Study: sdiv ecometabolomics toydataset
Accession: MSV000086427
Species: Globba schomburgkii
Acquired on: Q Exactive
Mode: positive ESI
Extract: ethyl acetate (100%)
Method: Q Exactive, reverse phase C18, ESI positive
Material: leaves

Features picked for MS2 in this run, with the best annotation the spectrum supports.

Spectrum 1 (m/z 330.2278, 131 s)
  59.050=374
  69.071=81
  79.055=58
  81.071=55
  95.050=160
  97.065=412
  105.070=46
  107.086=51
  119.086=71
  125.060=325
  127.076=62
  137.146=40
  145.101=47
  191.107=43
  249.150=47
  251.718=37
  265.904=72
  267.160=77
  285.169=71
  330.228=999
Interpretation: The ion is C17H32NO5+. Confidence 0.93.
Peak assignments: 330.228 precursor; 285.169 C15H25O5+ (loss of C2H7N); 267.160 C15H23O4+ (loss of C2H9NO); 249.150 C15H21O3+ (loss of C2H11NO2); 145.101 C11H13+; 127.076 C7H11O2+; 125.060 C7H9O2+; 119.086 C9H11+; 107.086 C8H11+; 105.070 C8H9+; 97.065 C6H9O+; 95.050 C6H7O+; 81.071 C6H9+; 79.055 C6H7+; 69.071 C5H9+; 59.050 C3H7O+

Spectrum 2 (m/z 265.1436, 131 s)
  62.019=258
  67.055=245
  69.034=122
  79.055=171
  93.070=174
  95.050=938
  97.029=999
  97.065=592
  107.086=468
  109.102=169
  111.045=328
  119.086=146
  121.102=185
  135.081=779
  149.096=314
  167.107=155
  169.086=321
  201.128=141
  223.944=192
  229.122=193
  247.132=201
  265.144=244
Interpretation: The ion is C15H21O4+. Confidence 1.00.
Peak assignments: 265.144 precursor; 247.132 C15H19O3+ (loss of H2O); 229.122 C15H17O2+ (loss of 2 H2O); 201.128 C14H17O+ (loss of CH2O2 + H2O); 169.086 C9H13O3+ (loss of C6H8O); 167.107 C10H15O2+ (loss of C5H6O2); 149.096 C10H13O+; 135.081 C9H11O+; 121.102 C9H13+; 119.086 C9H11+; 111.045 C6H7O2+; 109.102 C8H13+; 107.086 C8H11+; 97.065 C6H9O+; 97.029 C5H5O2+; 95.050 C6H7O+; 93.070 C7H9+; 79.055 C6H7+; 69.034 C4H5O+; 67.055 C5H7+

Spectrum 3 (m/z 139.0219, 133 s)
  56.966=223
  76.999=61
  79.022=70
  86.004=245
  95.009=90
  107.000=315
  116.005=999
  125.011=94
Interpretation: No confident match or formula.

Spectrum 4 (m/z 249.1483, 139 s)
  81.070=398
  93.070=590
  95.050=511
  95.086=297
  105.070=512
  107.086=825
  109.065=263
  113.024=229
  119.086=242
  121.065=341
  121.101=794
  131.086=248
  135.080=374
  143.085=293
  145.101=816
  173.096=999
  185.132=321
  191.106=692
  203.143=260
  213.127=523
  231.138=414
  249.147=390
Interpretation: The ion is C15H21O3+. Confidence 1.00.
Peak assignments: 249.147 precursor; 231.138 C15H19O2+ (loss of H2O); 213.127 C15H17O+ (loss of 2 H2O); 203.143 C14H19O+ (loss of CH2O2); 191.106 C12H15O2+ (loss of C3H6O); 185.132 C14H17+ (loss of CH2O2 + H2O); 173.096 C12H13O+ (loss of C3H8O2); 145.101 C11H13+; 143.085 C11H11+; 135.080 C9H11O+; 131.086 C10H11+; 121.101 C9H13+; 121.065 C8H9O+; 119.086 C9H11+; 113.024 C5H5O3+; 109.065 C7H9O+; 107.086 C8H11+; 105.070 C8H9+; 95.086 C7H11+; 95.050 C6H7O+; 93.070 C7H9+; 81.070 C6H9+

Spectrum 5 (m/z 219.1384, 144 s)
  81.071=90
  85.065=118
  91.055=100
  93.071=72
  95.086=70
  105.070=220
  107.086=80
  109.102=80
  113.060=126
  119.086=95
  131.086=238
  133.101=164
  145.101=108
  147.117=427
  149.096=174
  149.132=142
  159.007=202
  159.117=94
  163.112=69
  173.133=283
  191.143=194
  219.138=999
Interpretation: The ion is C14H19O2+. Confidence 1.00.
Peak assignments: 219.138 precursor; 191.143 C13H19O+ (loss of CO); 173.133 C13H17+ (loss of CH2O2); 163.112 C11H15O+ (loss of C3H4O); 159.117 C12H15+ (loss of C2H4O2); 149.132 C11H17+ (loss of C3H2O2); 149.096 C10H13O+ (loss of C4H6O); 147.117 C11H15+ (loss of C3H4O2); 145.101 C11H13+ (loss of C3H6O2); 133.101 C10H13+ (loss of C4H6O2); 131.086 C10H11+ (loss of C4H8O2); 119.086 C9H11+; 113.060 C6H9O2+; 109.102 C8H13+; 107.086 C8H11+; 105.070 C8H9+; 95.086 C7H11+; 93.071 C7H9+; 91.055 C7H7+; 85.065 C5H9O+; 81.071 C6H9+

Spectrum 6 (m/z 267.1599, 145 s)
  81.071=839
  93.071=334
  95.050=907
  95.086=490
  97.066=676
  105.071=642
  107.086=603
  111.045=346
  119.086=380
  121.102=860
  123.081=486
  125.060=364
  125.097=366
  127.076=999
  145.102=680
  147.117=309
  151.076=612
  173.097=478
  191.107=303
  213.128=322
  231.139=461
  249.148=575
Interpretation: The ion is C15H23O4+. Confidence 1.00.
Peak assignments: 249.148 C15H21O3+ (loss of H2O); 231.139 C15H19O2+ (loss of 2 H2O); 213.128 C15H17O+ (loss of 3 H2O); 191.107 C12H15O2+ (loss of C3H8O2); 173.097 C12H13O+ (loss of C3H10O3); 151.076 C9H11O2+; 147.117 C11H15+; 145.102 C11H13+; 127.076 C7H11O2+; 125.097 C8H13O+; 125.060 C7H9O2+; 123.081 C8H11O+; 121.102 C9H13+; 119.086 C9H11+; 111.045 C6H7O2+; 107.086 C8H11+; 105.071 C8H9+; 97.066 C6H9O+; 95.086 C7H11+; 95.050 C6H7O+; 93.071 C7H9+; 81.071 C6H9+

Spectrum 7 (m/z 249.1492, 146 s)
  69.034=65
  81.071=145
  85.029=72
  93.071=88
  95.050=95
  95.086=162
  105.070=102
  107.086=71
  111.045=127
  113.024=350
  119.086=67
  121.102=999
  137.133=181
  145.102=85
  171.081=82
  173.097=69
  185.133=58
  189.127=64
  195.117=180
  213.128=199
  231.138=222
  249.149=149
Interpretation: The ion is C15H21O3+. Confidence 1.00. May be an in-source fragment of 6.
Peak assignments: 249.149 precursor; 231.138 C15H19O2+ (loss of H2O); 213.128 C15H17O+ (loss of 2 H2O); 195.117 C15H15+ (loss of 3 H2O); 189.127 C13H17O+ (loss of C2H4O2); 185.133 C14H17+ (loss of CH2O2 + H2O); 173.097 C12H13O+ (loss of C3H8O2); 171.081 C12H11O+ (loss of C3H10O2); 145.102 C11H13+; 137.133 C10H17+; 121.102 C9H13+; 119.086 C9H11+; 113.024 C5H5O3+; 111.045 C6H7O2+; 107.086 C8H11+; 105.070 C8H9+; 95.086 C7H11+; 95.050 C6H7O+; 93.071 C7H9+; 85.029 C4H5O2+; 81.071 C6H9+; 69.034 C4H5O+

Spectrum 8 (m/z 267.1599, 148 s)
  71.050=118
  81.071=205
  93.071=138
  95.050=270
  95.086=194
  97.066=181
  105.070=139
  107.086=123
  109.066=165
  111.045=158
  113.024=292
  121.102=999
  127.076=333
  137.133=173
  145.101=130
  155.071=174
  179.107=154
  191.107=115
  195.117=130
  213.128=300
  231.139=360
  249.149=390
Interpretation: Likely formula C15H22O4 ([M+H]+, ion C15H23O4+). Confidence 0.77.
Peak assignments: 249.149 C15H21O3+ (loss of H2O); 231.139 C15H19O2+ (loss of 2 H2O); 213.128 C15H17O+ (loss of 3 H2O); 195.117 C15H15+ (loss of H8O4); 191.107 C12H15O2+ (loss of C3H8O2); 179.107 C11H15O2+ (loss of C4H8O2); 155.071 C8H11O3+; 145.101 C11H13+; 137.133 C10H17+; 127.076 C7H11O2+; 121.102 C9H13+; 113.024 C5H5O3+; 111.045 C6H7O2+; 109.066 C7H9O+; 107.086 C8H11+; 105.070 C8H9+; 97.066 C6H9O+; 95.086 C7H11+; 95.050 C6H7O+; 93.071 C7H9+; 81.071 C6H9+; 71.050 C4H7O+

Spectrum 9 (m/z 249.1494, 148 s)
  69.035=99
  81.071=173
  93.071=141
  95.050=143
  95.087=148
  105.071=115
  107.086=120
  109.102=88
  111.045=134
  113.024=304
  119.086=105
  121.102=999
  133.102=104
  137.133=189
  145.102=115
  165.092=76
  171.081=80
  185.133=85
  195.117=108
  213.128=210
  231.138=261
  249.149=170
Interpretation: The ion is C15H21O3+. Confidence 1.00. Co-elutes with 6, which gives this ion as a fragment: possibly formed in the source.
Peak assignments: 249.149 precursor; 231.138 C15H19O2+ (loss of H2O); 213.128 C15H17O+ (loss of 2 H2O); 195.117 C15H15+ (loss of 3 H2O); 185.133 C14H17+ (loss of CH2O2 + H2O); 171.081 C12H11O+ (loss of C3H10O2); 165.092 C10H13O2+ (loss of C5H8O); 145.102 C11H13+; 137.133 C10H17+; 133.102 C10H13+; 121.102 C9H13+; 119.086 C9H11+; 113.024 C5H5O3+; 111.045 C6H7O2+; 109.102 C8H13+; 107.086 C8H11+; 105.071 C8H9+; 95.087 C7H11+; 95.050 C6H7O+; 93.071 C7H9+; 81.071 C6H9+; 69.035 C4H5O+

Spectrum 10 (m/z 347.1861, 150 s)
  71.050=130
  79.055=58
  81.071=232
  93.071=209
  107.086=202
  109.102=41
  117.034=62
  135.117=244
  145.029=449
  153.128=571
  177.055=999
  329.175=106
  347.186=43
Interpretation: The ion is C20H27O5+. Confidence 0.99.
Peak assignments: 347.186 precursor; 329.175 C20H25O4+ (loss of H2O); 177.055 C10H9O3+; 153.128 C10H17O+; 145.029 C9H5O2+; 135.117 C10H15+; 117.034 C8H5O+; 109.102 C8H13+; 107.086 C8H11+; 93.071 C7H9+; 81.071 C6H9+; 79.055 C6H7+; 71.050 C4H7O+

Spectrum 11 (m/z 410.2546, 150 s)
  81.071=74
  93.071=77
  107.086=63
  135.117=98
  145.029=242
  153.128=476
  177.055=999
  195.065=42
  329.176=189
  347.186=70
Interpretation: Likely formula C22H32O6 ([M+NH4]+, ion C22H36NO6+). Confidence 0.94.
Ranked candidates for C22H32O6 [M+NH4]+: CCOC(C)(C)C(O)CCC(C)=CCOc1ccc(C=CC(=O)O)cc1OC (in silico) 14%; not listed 86%
Peak assignments: 347.186 C20H27O5+ (loss of C2H9NO); 329.176 C20H25O4+ (loss of C2H11NO2); 195.065 C10H11O4+; 177.055 C10H9O3+; 153.128 C10H17O+; 145.029 C9H5O2+; 135.117 C10H15+; 107.086 C8H11+; 93.071 C7H9+; 81.071 C6H9+

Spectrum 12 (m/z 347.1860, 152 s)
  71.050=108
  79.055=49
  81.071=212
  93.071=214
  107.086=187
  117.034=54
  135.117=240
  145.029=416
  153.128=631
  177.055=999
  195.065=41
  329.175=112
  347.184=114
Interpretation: The ion is C20H27O5+. Confidence 0.99.
Peak assignments: 347.184 precursor; 329.175 C20H25O4+ (loss of H2O); 195.065 C10H11O4+; 177.055 C10H9O3+; 153.128 C10H17O+; 145.029 C9H5O2+; 135.117 C10H15+; 117.034 C8H5O+; 107.086 C8H11+; 93.071 C7H9+; 81.071 C6H9+; 79.055 C6H7+; 71.050 C4H7O+
